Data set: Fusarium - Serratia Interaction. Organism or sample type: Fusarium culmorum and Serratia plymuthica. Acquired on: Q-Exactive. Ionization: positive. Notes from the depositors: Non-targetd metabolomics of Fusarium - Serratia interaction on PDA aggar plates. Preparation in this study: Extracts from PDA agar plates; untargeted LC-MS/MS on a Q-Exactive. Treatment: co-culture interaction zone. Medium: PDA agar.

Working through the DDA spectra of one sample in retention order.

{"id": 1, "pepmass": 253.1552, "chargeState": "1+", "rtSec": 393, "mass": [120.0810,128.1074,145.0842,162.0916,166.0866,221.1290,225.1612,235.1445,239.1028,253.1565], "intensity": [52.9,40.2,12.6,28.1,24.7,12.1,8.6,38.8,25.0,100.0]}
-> Ion formula probably C13H21N2O3+. Confidence 0.60.
Peaks: 120.0810 = C8H10N+; 128.1074 = C7H14NO+; 162.0916 = C10H12NO+ (C3H9NO2 lost); 166.0866 = C9H12NO2+ (C4H9NO lost); 221.1290 = C12H17N2O2+ (CH4O lost); 225.1612 = C12H21N2O2+ (CO lost); 235.1445 = C13H19N2O2+ (H2O lost); 253.1565 = C13H21N2O3+ precursor

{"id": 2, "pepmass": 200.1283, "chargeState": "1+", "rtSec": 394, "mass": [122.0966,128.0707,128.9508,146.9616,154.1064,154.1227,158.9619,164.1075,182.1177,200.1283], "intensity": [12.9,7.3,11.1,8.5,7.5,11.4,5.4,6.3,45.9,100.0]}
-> Ion formula C10H18NO3+; adduct and structure open. Confidence 0.97.
Peaks: 122.0966 = C8H12N+ (C2H6O3 lost); 128.0707 = C6H10NO2+ (C4H8O lost); 154.1227 = C9H16NO+ (CH2O2 lost); 164.1075 = C10H14NO+ (2 H2O lost); 182.1177 = C10H16NO2+ (H2O lost); 200.1283 = C10H18NO3+ precursor

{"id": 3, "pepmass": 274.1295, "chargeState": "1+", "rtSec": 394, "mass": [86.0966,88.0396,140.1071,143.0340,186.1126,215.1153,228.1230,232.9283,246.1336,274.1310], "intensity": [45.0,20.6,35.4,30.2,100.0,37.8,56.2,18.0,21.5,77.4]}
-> Unassigned.
